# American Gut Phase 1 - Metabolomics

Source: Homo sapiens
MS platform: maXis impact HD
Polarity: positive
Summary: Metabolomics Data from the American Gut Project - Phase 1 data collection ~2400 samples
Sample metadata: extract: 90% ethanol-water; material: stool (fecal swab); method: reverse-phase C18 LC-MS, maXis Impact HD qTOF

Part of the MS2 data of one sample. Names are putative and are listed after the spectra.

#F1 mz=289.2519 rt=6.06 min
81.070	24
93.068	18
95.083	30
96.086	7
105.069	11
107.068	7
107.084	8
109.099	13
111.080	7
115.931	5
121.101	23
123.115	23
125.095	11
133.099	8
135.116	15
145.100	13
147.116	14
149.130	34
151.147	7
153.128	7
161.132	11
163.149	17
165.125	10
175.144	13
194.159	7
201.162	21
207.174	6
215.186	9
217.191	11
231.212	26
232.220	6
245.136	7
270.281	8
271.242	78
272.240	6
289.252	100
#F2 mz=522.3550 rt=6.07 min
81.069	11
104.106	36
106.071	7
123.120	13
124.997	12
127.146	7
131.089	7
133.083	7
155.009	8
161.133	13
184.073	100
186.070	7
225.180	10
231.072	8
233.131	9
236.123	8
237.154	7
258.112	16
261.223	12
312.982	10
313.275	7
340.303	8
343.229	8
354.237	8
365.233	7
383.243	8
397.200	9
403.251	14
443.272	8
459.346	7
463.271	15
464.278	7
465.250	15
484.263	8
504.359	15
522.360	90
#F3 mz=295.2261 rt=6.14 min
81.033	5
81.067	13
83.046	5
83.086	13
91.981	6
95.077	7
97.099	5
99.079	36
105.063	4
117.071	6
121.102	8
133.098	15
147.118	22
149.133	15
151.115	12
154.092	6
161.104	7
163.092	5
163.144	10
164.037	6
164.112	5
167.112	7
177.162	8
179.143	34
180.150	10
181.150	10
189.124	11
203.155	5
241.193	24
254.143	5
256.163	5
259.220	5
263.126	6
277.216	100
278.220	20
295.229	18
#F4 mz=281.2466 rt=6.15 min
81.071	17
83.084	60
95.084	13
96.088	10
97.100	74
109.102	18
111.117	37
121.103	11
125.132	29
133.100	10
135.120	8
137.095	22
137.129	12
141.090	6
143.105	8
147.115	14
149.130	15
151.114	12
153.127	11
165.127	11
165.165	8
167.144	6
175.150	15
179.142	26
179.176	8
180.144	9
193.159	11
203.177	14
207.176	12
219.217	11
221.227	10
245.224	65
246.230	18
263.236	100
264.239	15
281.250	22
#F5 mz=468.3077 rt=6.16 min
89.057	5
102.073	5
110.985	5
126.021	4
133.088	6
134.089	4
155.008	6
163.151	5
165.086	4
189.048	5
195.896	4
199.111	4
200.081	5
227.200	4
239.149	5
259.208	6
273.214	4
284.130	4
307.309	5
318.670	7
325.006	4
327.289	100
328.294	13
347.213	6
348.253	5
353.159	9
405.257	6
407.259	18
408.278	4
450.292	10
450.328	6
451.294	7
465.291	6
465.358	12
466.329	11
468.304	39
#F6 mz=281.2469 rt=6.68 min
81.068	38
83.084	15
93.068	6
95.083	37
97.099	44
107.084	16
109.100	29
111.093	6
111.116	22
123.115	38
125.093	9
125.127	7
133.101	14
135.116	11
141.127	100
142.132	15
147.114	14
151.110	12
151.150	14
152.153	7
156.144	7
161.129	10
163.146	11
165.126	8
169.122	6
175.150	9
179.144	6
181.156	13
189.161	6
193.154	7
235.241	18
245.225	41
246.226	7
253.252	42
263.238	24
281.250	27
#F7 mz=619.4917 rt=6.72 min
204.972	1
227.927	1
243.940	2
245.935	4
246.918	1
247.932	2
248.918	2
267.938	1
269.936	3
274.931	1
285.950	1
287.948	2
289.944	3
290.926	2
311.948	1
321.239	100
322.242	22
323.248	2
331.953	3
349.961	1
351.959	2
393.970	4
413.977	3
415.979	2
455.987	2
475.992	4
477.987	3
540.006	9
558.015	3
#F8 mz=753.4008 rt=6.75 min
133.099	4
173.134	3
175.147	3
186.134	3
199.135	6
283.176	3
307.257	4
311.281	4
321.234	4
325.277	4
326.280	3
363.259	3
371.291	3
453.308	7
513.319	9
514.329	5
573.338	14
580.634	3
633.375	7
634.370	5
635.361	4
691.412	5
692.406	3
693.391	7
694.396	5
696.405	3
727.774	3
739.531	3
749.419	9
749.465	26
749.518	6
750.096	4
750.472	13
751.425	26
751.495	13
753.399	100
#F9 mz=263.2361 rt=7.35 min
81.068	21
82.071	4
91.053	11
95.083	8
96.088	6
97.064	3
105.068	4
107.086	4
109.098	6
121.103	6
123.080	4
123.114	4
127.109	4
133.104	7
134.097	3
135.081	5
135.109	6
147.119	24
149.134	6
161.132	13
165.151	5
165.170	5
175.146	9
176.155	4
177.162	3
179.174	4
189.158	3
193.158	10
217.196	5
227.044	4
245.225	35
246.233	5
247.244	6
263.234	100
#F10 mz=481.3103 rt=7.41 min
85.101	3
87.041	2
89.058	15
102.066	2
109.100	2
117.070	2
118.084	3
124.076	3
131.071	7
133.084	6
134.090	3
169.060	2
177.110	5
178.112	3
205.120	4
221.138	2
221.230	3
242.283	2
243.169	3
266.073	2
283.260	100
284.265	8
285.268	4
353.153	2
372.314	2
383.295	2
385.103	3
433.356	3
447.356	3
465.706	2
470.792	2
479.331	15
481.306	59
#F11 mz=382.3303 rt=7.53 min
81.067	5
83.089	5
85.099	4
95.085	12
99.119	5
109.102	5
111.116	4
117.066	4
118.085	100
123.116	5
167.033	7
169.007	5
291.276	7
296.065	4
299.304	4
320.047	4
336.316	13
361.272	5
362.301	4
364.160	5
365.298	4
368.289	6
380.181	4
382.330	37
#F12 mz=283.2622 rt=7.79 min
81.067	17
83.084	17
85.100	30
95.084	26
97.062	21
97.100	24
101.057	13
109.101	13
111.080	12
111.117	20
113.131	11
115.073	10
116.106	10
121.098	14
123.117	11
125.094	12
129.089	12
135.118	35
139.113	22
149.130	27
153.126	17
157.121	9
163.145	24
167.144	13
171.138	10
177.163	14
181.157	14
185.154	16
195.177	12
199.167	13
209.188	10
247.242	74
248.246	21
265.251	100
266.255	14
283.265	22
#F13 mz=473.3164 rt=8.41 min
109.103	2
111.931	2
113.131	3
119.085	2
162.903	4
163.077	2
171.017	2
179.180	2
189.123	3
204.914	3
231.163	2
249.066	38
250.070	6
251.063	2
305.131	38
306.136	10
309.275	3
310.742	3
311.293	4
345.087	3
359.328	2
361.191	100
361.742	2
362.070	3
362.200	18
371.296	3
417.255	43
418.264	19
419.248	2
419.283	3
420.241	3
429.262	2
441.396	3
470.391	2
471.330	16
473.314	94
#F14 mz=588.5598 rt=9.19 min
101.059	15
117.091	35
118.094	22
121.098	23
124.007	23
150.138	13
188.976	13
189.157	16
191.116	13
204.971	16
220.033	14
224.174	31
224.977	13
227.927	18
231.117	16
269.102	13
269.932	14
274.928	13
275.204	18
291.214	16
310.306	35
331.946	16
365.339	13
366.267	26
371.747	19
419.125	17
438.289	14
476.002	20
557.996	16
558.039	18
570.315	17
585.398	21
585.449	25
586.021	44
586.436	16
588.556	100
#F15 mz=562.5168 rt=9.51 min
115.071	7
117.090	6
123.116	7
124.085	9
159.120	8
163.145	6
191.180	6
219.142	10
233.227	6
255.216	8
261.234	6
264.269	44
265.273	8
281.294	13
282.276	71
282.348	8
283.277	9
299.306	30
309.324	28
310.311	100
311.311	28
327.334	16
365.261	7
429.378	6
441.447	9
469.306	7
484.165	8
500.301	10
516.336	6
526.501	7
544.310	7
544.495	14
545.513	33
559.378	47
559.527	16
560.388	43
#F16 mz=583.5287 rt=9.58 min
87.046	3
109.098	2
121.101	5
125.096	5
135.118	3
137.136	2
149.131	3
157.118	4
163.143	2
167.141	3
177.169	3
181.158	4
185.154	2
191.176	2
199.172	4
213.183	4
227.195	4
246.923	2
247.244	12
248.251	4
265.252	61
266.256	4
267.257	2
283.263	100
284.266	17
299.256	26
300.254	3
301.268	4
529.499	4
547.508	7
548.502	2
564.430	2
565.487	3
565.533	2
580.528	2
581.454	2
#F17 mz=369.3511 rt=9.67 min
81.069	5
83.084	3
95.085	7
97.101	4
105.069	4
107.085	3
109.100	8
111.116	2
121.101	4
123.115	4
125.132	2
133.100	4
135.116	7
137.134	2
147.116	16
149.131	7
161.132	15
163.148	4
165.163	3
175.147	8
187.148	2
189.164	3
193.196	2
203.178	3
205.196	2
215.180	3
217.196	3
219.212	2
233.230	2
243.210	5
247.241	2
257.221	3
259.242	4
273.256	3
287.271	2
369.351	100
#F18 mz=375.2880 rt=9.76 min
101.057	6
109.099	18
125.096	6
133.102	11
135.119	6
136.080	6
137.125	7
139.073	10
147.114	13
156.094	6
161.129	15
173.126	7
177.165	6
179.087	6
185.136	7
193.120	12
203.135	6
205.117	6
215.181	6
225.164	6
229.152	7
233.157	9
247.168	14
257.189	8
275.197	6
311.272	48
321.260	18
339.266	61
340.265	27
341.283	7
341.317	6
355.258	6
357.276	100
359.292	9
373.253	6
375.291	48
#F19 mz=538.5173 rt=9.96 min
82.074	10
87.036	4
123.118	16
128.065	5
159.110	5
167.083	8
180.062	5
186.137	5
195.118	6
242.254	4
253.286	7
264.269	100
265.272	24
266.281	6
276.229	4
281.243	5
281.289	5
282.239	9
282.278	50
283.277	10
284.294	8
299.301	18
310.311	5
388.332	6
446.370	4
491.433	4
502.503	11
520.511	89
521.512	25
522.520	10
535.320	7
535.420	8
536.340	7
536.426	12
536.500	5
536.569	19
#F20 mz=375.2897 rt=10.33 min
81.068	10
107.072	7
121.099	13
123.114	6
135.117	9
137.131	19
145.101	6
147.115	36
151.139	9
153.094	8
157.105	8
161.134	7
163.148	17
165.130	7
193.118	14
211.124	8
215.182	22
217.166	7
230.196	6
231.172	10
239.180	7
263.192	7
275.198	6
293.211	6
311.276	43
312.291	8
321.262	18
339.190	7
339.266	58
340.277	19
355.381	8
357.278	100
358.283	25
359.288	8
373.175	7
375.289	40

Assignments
F1 (289.2519): Composition C20H33O+; not identified further.
Assigned peaks: 81.070: C6H9+; 105.069: C8H9+; 107.084: C8H11+; 111.080: C7H11O+; 121.101: C9H13+; 123.115: C9H15+; 125.095: C8H13O+; 135.116: C10H15+; 145.100: C11H13+; 147.116: C11H15+; 151.147: C11H19+; 161.132: C12H17+; 201.162: C15H21+; 207.174: C14H23O+; 271.242: C20H31+; 289.252: precursor
F2 (522.3550): lysophosphatidylcholine; LPC 18:1; C26H52NO7P; [M+H]+.
Assigned peaks: 81.069: C6H9+; 104.106: C5H14NO+; 155.009: C3H8O5P+; 184.073: C5H15NO4P+; 233.131: C18H17+; 354.237: C16H37NO5P+; 464.278: C22H43NO7P+
F3 (295.2261): Composition C18H31O3+; not identified further.
Assigned peaks: 81.033: C5H5O+; 83.086: C6H11+; 97.099: C7H13+; 99.079: C6H11O+; 177.162: C13H21+; 179.143: C12H19O+; 241.193: C18H25+; 277.216: C18H29O2+
F4 (281.2466): Composition C18H33O2+; not identified further.
Assigned peaks: 81.071: C6H9+; 83.084: C6H11+; 95.084: C7H11+; 97.100: C7H13+; 111.117: C8H15+; 125.132: C9H17+; 133.100: C10H13+; 137.095: C9H13O+; 141.090: C8H13O2+; 143.105: C8H15O2+; 147.115: C11H15+; 149.130: C11H17+; 153.127: C10H17O+; 165.127: C11H17O+; 179.142: C12H19O+; 193.159: C13H21O+; 203.177: C15H23+; 245.224: C18H29+; 263.236: C18H31O+
F5 (468.3077): Lipid: LPE 17:0 (C22H46NO7P, [M+H]+).
Assigned peaks: 199.111: C14H15O+; 227.200: C14H27O2+; 327.289: C20H39O3+; 348.253: C21H34NO3+; 450.292: C22H45NO6P+; 468.304: precursor
F6 (281.2469): Composition C18H33O2+; not identified further.
Assigned peaks: 81.068: C6H9+; 93.068: C7H9+; 97.099: C7H13+; 107.084: C8H11+; 109.100: C8H13+; 111.116: C8H15+; 123.115: C9H15+; 133.101: C10H13+; 135.116: C10H15+; 141.127: C9H17O+; 151.110: C10H15O+; 163.146: C12H19+; 165.126: C11H17O+; 169.122: C10H17O2+; 181.156: C12H21O+; 235.241: C17H31+; 245.225: C18H29+; 253.252: C17H33O+
F7 (619.4917): Composition C36H68NaO6+; not identified further.
F8 (753.4008): Not annotated.
F9 (263.2361): Composition C18H31O+; not identified further.
Assigned peaks: 81.068: C6H9+; 91.053: C7H7+; 97.064: C6H9O+; 105.068: C8H9+; 107.086: C8H11+; 123.080: C8H11O+; 161.132: C12H17+; 175.146: C13H19+; 176.155: C13H20+•; 177.162: C13H21+; 193.158: C13H21O+; 245.225: C18H29+; 246.233: C18H30+•; 263.234: precursor
F10 (481.3103): No confident match or formula.
F11 (382.3303): C23H44NO3+; most likely C23H43NO3 as [M+H]+. No structure assigned.
Assigned peaks: 95.085: C7H11+; 118.085: C5H12NO2+; 123.116: C9H15+; 382.330: precursor
F12 (283.2622): Composition C18H35O2+; not identified further.
Assigned peaks: 85.100: C6H13+; 95.084: C7H11+; 97.100: C7H13+; 109.101: C8H13+; 111.080: C7H11O+; 111.117: C8H15+; 113.131: C8H17+; 123.117: C9H15+; 125.094: C8H13O+; 129.089: C7H13O2+; 153.126: C10H17O+; 157.121: C9H17O2+; 181.157: C12H21O+; 185.154: C11H21O2+; 199.167: C12H23O2+; 209.188: C14H25O+; 247.242: C18H31+; 265.251: C18H33O+
F13 (473.3164): C29H46O3P+; most likely C29H45O3P as [M+H]+. No structure assigned.
Ranked candidates for C29H45O3P [M+H]+: CC(C)(C)c1ccc(OP(C)(=O)Oc2ccc(C(C)(C)C)cc2C(C)(C)C)c(C(C)(C)C)c1 0.25; bis(2,4-ditert-butylphenyl) methyl phosphite, COP(Oc1ccc(C(C)(C)C)cc1C(C)(C)C)Oc1ccc(C(C)(C)C)cc1C(C)(C)C 0.14; Cc1cc(C(C)(C)C)c(OP(O)Oc2ccc(C(C)(C)C)cc2C(C)(C)C)c(C(C)(C)C)c1 0.11; not listed 0.50
Assigned peaks: 249.066: C13H14O3P+; 361.191: C21H30O3P+; 362.200: C21H31O3P+•; 417.255: C25H38O3P+; 473.314: precursor
F14 (588.5598): Not annotated.
F15 (562.5168): ceramide; Cer 18:1;O2/18:2; C36H67NO3; [M+H]+.
Assigned peaks: 117.090: C6H13O2+; 123.116: C9H15+; 264.269: C18H34N+; 282.276: C18H36NO+; 545.513: C36H67NO2+•
F16 (583.5287): C36H71O5+; most likely C36H70O5 as [M+H]+. No structure assigned.
Ranked candidates for C36H70O5 [M+H]+: 12-(12-hydroxyoctadecanoyloxy)octadecanoic acid, CCCCCCC(O)CCCCCCCCCCC(=O)OC(CCCCCC)CCCCCCCCCCC(=O)O 0.13; 12-(7-hydroxyoctadecanoyloxy)octadecanoic acid, CCCCCCCCCCCC(O)CCCCCC(=O)OC(CCCCCC)CCCCCCCCCCC(=O)O 0.06; not listed 0.81
Assigned peaks: 121.101: C9H13+; 125.096: C8H13O+; 181.158: C12H21O+; 213.183: C13H25O2+; 265.252: C18H33O+; 283.263: C18H35O2+; 299.256: C18H35O3+; 547.508: C36H67O3+
F17 (369.3511): Composition C27H45+; not identified further. May be an in-source fragment.
Assigned peaks: 81.069: C6H9+; 83.084: C6H11+; 95.085: C7H11+; 97.101: C7H13+; 105.069: C8H9+; 107.085: C8H11+; 109.100: C8H13+; 111.116: C8H15+; 121.101: C9H13+; 123.115: C9H15+; 125.132: C9H17+; 133.100: C10H13+; 135.116: C10H15+; 147.116: C11H15+; 149.131: C11H17+; 161.132: C12H17+; 163.148: C12H19+; 165.163: C12H21+; 175.147: C13H19+; 187.148: C14H19+; 189.164: C14H21+; 203.178: C15H23+; 215.180: C16H23+; 243.210: C18H27+; 247.241: C18H31+; 259.242: C19H31+; 273.256: C20H33+; 287.271: C21H35+; 369.351: precursor
F18 (375.2880): Composition C24H39O3+; not identified further. Likely class: Steroids and steroid derivatives.
Assigned peaks: 125.096: C8H13O+; 193.120: C12H17O2+; 247.168: C16H23O2+; 257.189: C18H25O+; 311.272: C23H35+; 339.266: C24H35O+; 357.276: C24H37O2+; 375.291: precursor
F19 (538.5173): Fragments are those of a ceramide. Mass fits Cer 18:1;O2/16:0, C34H67NO3, as [M+H]+.
Assigned peaks: 253.286: C18H37+; 264.269: C18H34N+; 266.281: C18H36N+; 276.229: C18H30NO+; 282.278: C18H36NO+; 284.294: C18H38NO+
F20 (375.2897): Composition C24H39O3+; not identified further.
Ranked candidates: Deoxycholic acid, CC(CCC(=O)O)C1CCC2C3CCC4CC(O)CCC4(C)C3CC(O)C12C as [M+H-H2O]+ 0.07; CC1CCC(=O)OC2CCC3(C)C(CCC4C3CC(O)C3(C)C1CCC43)C2 as [M+H]+ 0.03; not listed 0.90
Assigned peaks: 81.068: C6H9+; 121.099: C9H13+; 135.117: C10H15+; 137.131: C10H17+; 145.101: C11H13+; 147.115: C11H15+; 163.148: C12H19+; 231.172: C16H23O+; 275.198: C18H27O2+; 293.211: C18H29O3+; 339.266: C24H35O+; 357.278: C24H37O2+; 375.289: precursor
